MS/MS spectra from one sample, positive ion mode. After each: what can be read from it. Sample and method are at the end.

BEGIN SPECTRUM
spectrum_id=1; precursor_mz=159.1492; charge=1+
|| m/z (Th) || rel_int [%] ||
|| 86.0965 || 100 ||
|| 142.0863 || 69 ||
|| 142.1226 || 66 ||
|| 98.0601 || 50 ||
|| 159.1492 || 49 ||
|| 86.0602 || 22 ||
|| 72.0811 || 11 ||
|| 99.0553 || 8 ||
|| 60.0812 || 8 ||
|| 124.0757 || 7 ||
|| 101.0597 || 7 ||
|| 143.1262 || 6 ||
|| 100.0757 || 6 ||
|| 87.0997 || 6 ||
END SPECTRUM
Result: C8H19N2O+; most likely C8H18N2O as [M+H]+. No structure assigned. Estimated probability 0.81. It comes off at 0.4 min.
Structure candidates for C8H18N2O [M+H]+, most likely first: C3:0 Cadaverine, CCC(=O)NCCCCCN 22% | other 78%

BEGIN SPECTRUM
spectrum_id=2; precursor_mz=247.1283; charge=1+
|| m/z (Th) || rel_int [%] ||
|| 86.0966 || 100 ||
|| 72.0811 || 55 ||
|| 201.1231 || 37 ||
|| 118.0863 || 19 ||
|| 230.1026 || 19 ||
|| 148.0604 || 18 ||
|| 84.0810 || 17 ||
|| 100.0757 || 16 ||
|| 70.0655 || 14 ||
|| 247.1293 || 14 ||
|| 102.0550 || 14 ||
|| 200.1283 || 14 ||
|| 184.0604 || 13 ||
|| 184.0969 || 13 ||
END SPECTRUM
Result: C10H19N2O5+; most likely C10H18N2O5 as [M+H]+. No structure assigned. Likely class: Carboxylic acids and derivatives. Estimated probability 0.98. It comes off at 0.4 min.

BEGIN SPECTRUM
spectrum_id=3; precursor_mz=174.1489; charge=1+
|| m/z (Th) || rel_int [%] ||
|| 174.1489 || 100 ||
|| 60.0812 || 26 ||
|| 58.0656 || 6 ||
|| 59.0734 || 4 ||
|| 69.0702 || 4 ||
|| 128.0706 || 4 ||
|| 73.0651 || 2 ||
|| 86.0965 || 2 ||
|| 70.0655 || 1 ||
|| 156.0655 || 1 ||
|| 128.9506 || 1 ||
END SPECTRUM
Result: Composition C9H20NO2+; not identified further. Estimated probability 1.00. It comes off at 0.4 min.

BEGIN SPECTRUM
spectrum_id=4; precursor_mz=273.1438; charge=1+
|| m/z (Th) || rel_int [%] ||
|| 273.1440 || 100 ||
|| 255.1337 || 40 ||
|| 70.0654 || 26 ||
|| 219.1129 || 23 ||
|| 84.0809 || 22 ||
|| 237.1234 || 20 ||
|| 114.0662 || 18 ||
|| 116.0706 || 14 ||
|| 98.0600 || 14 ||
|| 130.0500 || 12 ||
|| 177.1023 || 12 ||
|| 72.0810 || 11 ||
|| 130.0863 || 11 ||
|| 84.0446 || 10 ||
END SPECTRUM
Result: C12H21N2O5+; most likely C12H20N2O5 as [M+H]+. No structure assigned. Likely class: Diazines. Estimated probability 0.97. It comes off at 0.4 min.

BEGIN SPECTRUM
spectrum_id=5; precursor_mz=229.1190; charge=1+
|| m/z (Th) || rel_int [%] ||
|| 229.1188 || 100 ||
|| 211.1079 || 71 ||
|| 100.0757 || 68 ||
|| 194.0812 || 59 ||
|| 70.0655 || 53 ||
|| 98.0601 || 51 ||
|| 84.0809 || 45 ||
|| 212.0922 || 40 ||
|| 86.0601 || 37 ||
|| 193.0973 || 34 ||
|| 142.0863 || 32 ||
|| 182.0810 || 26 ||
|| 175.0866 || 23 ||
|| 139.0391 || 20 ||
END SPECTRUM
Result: Composition C10H17N2O4+; not identified further. Estimated probability 0.99. It comes off at 0.5 min.

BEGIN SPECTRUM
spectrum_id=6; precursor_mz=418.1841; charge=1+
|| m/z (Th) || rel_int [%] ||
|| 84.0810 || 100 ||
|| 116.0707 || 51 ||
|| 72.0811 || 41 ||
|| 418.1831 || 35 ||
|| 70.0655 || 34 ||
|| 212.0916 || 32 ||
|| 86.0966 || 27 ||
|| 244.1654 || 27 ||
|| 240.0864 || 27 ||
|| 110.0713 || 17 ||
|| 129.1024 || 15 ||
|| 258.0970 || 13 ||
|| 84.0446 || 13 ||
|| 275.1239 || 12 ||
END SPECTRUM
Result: C17H28N3O9+; most likely C17H27N3O9 as [M+H]+. No structure assigned. Likely class: Carboxylic acids and derivatives. Estimated probability 0.95. It comes off at 0.5 min.

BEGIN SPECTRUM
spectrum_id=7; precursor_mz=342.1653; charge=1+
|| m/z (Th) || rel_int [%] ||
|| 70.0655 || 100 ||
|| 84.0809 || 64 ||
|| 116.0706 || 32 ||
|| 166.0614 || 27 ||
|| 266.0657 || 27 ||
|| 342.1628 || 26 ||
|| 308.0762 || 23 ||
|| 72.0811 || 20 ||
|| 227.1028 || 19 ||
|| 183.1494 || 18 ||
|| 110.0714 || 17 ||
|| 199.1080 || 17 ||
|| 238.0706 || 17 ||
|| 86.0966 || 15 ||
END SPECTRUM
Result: C15H24N3O6+; most likely C15H23N3O6 as [M+H]+. No structure assigned. Estimated probability 0.97. It comes off at 0.5 min.
Structure candidates for C15H23N3O6 [M+H]+, most likely first: Glu-Pro-Pro, NC(CCC(=O)O)C(=O)N1CCCC1C(=O)N1CCCC1C(=O)O 10% | other 90%

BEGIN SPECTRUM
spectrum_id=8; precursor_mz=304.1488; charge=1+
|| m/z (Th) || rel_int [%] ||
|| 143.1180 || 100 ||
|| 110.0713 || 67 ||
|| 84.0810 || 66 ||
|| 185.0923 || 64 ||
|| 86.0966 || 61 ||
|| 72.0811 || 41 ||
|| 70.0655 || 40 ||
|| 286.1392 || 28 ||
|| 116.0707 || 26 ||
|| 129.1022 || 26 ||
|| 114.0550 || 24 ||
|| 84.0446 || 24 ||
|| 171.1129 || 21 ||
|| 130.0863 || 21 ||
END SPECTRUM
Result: C12H22N3O6+; most likely C12H21N3O6 as [M+H]+. No structure assigned. Estimated probability 0.94. It comes off at 0.5 min.

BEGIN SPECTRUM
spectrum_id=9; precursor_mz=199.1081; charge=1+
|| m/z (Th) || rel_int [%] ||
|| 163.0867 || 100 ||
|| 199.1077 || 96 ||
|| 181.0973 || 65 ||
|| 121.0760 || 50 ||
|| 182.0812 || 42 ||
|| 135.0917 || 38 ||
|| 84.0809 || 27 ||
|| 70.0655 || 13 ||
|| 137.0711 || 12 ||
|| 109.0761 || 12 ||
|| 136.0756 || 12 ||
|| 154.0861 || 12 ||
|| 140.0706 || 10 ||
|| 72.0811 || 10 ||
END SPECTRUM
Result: Composition C9H15N2O3+; not identified further. Estimated probability 1.00. It comes off at 0.5 min.

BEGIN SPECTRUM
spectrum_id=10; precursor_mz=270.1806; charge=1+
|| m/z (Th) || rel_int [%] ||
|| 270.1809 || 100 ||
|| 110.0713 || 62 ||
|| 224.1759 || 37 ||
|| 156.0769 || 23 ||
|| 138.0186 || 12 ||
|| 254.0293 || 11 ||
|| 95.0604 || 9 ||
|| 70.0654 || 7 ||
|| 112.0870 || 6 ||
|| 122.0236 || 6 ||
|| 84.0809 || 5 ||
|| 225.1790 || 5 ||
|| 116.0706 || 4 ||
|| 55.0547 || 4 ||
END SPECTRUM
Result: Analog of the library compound (CCCCCCCCC(=O)NC(Cc1c[nH]cn1)C(=O)O); mass difference -26.0157, -C2H2. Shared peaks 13, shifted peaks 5. Likely C13H23N3O3, observed as [M+H]+. The scaffold is a hypothesis. It comes off at 0.6 min.

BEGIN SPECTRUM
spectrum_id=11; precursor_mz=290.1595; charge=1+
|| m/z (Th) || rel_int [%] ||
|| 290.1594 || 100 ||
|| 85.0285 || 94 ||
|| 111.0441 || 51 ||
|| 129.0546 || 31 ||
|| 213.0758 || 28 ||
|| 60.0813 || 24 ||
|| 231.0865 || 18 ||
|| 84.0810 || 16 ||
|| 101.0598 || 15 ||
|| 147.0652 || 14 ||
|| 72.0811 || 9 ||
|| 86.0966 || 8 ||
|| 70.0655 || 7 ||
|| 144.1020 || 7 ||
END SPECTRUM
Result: Fragments are those of a acylcarnitine. Mass fits CAR 6:1;O2, C13H23NO6, as [M+H]+. It comes off at 0.6 min.

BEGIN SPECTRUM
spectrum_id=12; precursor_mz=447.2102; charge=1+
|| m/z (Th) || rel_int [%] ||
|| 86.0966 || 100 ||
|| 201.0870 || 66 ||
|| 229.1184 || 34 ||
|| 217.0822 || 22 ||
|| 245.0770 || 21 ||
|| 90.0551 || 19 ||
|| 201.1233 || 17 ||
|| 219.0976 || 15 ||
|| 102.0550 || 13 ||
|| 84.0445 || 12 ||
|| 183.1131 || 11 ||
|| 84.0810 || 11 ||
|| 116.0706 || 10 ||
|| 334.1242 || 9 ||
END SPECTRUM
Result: C18H31N4O9+; most likely C18H30N4O9 as [M+H]+. No structure assigned. Estimated probability 0.99. It comes off at 0.6 min.
Structure candidates for C18H30N4O9 [M+H]+, most likely first: CCC(C)C(N)C(=O)NC(CC(=O)O)C(=O)NC(CCC(=O)O)C(=O)NC(C)C(=O)O (in silico) 15% | other 85%

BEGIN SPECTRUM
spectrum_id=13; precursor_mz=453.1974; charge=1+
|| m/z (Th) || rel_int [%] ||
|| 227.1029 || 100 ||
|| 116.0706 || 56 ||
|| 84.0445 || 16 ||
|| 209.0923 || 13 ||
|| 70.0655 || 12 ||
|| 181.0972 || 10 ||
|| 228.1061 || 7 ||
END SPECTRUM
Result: Composition C20H29N4O8+; not identified further. Estimated probability 0.93. It comes off at 0.6 min.

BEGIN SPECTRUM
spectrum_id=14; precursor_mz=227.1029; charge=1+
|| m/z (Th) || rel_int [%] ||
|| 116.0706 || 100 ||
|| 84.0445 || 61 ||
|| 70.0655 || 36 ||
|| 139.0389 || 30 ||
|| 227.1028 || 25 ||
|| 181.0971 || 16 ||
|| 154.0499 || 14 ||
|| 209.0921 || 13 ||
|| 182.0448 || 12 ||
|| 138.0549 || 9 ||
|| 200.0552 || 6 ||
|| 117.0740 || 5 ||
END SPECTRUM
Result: Composition C10H15N2O4+; not identified further. Estimated probability 1.00. It comes off at 0.6 min.

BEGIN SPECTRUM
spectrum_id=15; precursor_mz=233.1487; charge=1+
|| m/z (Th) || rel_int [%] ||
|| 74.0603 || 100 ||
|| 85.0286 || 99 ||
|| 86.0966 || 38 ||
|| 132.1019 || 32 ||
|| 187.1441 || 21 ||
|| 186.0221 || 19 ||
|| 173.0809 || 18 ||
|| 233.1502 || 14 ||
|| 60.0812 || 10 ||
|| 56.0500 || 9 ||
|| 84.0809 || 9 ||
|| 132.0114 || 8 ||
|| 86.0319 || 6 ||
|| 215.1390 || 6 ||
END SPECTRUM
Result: C10H21N2O4+; most likely C10H20N2O4 as [M+H]+. No structure assigned. Likely class: Carboxylic acids and derivatives. Estimated probability 0.97. It comes off at 0.6 min.

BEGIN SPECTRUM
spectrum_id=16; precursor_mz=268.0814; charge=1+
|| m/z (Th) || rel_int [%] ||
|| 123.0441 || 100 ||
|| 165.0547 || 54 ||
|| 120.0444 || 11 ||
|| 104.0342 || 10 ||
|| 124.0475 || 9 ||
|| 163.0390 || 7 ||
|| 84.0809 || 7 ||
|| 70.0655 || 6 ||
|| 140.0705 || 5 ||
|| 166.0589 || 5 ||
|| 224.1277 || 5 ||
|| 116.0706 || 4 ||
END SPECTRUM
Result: C12H14NO6+; most likely C12H13NO6 as [M+H]+. No structure assigned. Estimated probability 0.88. It comes off at 0.6 min.

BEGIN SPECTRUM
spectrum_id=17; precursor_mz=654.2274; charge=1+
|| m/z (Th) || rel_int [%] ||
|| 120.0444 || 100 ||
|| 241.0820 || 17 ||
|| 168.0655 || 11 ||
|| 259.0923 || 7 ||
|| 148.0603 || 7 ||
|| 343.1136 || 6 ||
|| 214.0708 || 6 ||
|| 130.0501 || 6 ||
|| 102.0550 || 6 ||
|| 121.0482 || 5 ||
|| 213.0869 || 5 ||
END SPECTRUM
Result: C27H36N5O14+; most likely C27H35N5O14 as [M+H]+. No structure assigned. Likely class: Carboxylic acids and derivatives. Estimated probability 0.95. It comes off at 0.6 min.
Structure candidates for C27H35N5O14 [M+H]+, most likely first: Nc1ccc(C(=O)NC(CCC(=O)NC(CCC(=O)NC(CCC(=O)NC(CCC(=O)O)C(=O)O)C(=O)O)C(=O)O)C(=O)O)cc1 (in silico) 22% | other 78%

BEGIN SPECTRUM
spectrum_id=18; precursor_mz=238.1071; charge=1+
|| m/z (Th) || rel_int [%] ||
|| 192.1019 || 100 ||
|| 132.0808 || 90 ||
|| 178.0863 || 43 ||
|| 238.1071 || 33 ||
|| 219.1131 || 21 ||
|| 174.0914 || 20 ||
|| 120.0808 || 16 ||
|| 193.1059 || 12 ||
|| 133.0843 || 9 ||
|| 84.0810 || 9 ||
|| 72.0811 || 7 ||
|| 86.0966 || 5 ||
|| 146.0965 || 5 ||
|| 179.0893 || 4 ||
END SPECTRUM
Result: C12H16NO4+; most likely C12H15NO4 as [M+H]+. No structure assigned. Estimated probability 0.98. It comes off at 0.6 min.
Structure candidates for C12H15NO4 [M+H]+, most likely first: 2-[(2-methoxyacetyl)amino]-3-phenylpropanoic acid, COCC(=O)NC(Cc1ccccc1)C(=O)O 10% | 2-(2-carboxyethylamino)-3-phenylpropanoic acid, O=C(O)CCNC(Cc1ccccc1)C(=O)O (in silico) 5% | other 85%

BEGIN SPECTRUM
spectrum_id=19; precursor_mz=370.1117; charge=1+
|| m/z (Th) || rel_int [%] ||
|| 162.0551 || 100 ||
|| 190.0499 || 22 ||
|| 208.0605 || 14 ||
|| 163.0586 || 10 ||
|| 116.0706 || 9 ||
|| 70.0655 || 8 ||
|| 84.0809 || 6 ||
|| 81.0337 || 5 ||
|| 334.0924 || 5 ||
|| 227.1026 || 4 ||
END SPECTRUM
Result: C16H20NO9+; most likely C16H19NO9 as [M+H]+. No structure assigned. Estimated probability 0.94. It comes off at 0.7 min.

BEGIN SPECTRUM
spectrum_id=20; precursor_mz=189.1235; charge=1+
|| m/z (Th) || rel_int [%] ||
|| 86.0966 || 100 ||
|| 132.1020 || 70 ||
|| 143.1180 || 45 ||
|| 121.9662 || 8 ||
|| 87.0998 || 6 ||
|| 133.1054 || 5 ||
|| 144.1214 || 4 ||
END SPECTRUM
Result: C8H17N2O3+; most likely C8H16N2O3 as [M+H]+. No structure assigned. Estimated probability 0.96. It comes off at 0.7 min.
Structure candidates for C8H16N2O3 [M+H]+, most likely first: Gly-Ile, CCC(C)C(NC(=O)CN)C(=O)O 15% | Gly-Leu, CC(C)CC(NC(=O)CN)C(=O)O 12% | other 73%

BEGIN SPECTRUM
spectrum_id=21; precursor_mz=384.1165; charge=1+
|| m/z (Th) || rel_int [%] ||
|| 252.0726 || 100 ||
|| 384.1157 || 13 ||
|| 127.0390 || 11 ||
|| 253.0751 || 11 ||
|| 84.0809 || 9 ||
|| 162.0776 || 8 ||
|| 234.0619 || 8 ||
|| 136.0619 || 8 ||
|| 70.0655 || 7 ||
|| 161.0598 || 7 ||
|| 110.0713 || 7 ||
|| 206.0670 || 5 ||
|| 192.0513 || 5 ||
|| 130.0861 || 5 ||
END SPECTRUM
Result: [M+H]+ of C14H17N5O8. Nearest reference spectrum S-N6-succinyladenosine, O=C(O)CC(Nc1ncnc2c1ncn2C1OC(CO)C(O)C1O)C(=O)O; the fit is partial, so an isomer is as likely. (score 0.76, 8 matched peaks). It comes off at 0.7 min.

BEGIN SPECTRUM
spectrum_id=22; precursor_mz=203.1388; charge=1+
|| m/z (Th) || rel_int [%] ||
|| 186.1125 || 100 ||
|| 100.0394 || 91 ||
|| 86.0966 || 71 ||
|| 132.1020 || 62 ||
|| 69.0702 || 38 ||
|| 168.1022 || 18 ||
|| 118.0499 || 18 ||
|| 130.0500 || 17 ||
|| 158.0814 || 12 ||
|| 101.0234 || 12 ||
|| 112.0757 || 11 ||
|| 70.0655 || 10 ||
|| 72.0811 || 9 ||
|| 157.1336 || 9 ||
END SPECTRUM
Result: Composition C9H19N2O3+; not identified further. Estimated probability 0.99. It comes off at 0.7 min.

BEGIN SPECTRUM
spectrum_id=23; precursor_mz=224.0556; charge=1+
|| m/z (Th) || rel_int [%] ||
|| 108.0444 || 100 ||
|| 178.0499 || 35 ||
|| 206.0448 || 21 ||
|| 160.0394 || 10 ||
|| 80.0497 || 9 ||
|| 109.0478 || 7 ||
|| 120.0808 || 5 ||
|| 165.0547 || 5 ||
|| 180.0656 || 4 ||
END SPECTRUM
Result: C10H10NO5+; most likely C10H9NO5 as [M+H]+. No structure assigned. Estimated probability 0.74. It comes off at 0.7 min.
Structure candidates for C10H9NO5 [M+H]+, most likely first: O=Cc1ccc2n1C(CC(=O)O)C(=O)OC2 (in silico) 9% | O=C1C=CC(=NC(CC(=O)O)C(=O)O)C=C1 (in silico) 4% | other 87%

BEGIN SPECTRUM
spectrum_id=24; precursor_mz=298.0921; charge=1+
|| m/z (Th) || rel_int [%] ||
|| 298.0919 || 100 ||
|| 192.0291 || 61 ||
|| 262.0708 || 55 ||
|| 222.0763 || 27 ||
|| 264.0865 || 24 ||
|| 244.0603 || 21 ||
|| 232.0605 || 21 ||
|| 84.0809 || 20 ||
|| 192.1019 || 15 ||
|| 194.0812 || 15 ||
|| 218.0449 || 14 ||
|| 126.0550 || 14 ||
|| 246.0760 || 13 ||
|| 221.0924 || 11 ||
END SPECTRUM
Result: Tentative composition C13H16NO7+. Estimated probability 0.54. It comes off at 0.7 min.

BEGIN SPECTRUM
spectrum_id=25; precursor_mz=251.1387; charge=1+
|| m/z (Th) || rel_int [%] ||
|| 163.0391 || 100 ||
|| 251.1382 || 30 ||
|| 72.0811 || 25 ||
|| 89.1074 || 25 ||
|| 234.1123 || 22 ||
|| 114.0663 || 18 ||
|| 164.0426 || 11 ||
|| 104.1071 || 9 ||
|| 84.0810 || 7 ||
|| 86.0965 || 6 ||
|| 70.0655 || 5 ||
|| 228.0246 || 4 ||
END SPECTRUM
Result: [M+H]+ of C13H18N2O3. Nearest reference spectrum Caffeoyl putrescin, NCCCCNC(=O)C=Cc1ccc(O)c(O)c1; the fit is partial, so an isomer is as likely. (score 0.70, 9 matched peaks). It comes off at 0.7 min.

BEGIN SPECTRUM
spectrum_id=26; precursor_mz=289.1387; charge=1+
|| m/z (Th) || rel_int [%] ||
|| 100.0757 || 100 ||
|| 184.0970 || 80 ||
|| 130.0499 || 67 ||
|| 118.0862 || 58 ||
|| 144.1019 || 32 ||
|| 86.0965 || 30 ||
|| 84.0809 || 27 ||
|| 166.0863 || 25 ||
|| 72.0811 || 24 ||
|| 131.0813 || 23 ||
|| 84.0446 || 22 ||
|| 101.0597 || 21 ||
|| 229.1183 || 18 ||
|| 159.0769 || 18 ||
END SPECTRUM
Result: C12H21N2O6+; most likely C12H20N2O6 as [M+H]+. No structure assigned. Likely class: Carboxylic acids and derivatives. Estimated probability 0.99. It comes off at 0.7 min.
Structure candidates for C12H20N2O6 [M+H]+, most likely first: CC(=O)NC(CCC(=O)NC(C(=O)O)C(C)C)C(=O)O (in silico) 13% | CCCC(NC(=O)CCC(NC(C)=O)C(=O)O)C(=O)O 4% | other 83%

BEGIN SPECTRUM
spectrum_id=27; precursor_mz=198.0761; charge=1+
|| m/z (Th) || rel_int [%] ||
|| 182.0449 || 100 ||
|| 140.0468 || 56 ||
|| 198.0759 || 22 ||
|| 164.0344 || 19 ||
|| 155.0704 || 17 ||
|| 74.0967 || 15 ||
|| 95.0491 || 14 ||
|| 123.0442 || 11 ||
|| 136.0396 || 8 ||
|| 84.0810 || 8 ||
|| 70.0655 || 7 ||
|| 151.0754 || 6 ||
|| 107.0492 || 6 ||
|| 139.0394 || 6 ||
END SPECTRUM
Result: Composition C9H12NO4+; not identified further. Estimated probability 1.00. It comes off at 0.8 min.

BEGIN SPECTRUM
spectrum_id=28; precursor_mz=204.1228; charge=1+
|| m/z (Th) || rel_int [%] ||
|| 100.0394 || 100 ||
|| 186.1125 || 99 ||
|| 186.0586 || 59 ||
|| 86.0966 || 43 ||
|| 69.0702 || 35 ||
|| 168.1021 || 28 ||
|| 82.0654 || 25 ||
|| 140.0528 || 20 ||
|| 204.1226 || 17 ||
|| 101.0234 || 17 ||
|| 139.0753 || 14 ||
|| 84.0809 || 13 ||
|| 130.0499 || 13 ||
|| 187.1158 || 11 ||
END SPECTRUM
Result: Composition C9H18NO4+; not identified further. Estimated probability 1.00. It comes off at 0.8 min.

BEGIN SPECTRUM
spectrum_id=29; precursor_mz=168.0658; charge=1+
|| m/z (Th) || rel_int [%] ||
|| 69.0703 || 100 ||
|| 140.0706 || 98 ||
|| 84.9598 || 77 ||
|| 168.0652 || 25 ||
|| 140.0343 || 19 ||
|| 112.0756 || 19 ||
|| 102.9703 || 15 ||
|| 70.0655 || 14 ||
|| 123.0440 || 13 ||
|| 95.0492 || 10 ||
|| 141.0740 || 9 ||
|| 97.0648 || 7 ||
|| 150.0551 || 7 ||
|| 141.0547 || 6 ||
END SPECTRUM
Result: Composition C8H10NO3+; not identified further. Estimated probability 0.99. It comes off at 0.8 min.

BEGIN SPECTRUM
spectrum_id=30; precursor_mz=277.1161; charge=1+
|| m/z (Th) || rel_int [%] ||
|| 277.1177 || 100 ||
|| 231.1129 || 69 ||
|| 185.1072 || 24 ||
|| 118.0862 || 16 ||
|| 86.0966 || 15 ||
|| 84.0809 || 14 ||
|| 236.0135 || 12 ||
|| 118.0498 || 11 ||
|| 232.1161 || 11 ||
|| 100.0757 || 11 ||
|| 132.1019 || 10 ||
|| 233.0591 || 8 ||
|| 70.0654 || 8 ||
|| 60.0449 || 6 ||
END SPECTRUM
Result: C14H17N2O4+; most likely C14H16N2O4 as [M+H]+. No structure assigned. Estimated probability 0.93. It comes off at 0.8 min.

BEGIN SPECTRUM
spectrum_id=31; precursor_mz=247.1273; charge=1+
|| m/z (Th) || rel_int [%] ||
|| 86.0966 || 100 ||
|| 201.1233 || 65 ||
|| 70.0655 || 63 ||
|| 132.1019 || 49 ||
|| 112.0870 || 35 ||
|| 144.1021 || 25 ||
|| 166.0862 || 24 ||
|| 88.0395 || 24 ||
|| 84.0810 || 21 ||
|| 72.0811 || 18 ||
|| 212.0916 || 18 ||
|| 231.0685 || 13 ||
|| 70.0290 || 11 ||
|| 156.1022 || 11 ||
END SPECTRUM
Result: C10H19N2O5+; most likely C10H18N2O5 as [M+H]+. No structure assigned. Estimated probability 0.98. It comes off at 0.8 min.
Structure candidates for C10H18N2O5 [M+H]+, most likely first: Asp-Ile, CCC(C)C(NC(=O)C(N)CC(=O)O)C(=O)O 10% | aspartylleucine, CC(C)CC(NC(=O)C(N)CC(=O)O)C(=O)O 6% | other 84%

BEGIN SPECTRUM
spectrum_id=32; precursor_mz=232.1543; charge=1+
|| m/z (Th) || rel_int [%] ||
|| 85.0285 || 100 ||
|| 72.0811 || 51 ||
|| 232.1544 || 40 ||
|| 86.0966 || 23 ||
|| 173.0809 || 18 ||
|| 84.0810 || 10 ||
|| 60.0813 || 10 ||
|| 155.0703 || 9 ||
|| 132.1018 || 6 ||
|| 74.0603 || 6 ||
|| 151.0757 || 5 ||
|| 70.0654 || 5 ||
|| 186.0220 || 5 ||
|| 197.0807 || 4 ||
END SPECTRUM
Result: CAR 4:0, C11H21NO4, [M+H]+; acylcarnitine by its class-specific fragments. It comes off at 0.8 min.

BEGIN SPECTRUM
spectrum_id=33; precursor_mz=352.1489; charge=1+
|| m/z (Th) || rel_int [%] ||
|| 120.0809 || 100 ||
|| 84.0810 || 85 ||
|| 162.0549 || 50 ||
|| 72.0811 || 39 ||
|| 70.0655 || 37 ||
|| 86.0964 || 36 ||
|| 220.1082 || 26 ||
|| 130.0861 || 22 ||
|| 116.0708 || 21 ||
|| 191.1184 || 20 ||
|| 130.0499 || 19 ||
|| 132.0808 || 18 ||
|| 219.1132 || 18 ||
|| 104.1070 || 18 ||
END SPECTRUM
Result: C16H22N3O6+; most likely C16H21N3O6 as [M+H]+. No structure assigned. Estimated probability 0.95. It comes off at 0.9 min.

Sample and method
Organism or sample type: Mus musculus
Mass spectrometer: Q Exactive
Preparation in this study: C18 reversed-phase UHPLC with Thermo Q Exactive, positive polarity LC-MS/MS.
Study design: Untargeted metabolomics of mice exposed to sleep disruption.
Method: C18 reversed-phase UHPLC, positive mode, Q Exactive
Strain: C57BL/6N
Treatment: sleep disruption (group not specified)
Project: ONR MouseStudy
MassIVE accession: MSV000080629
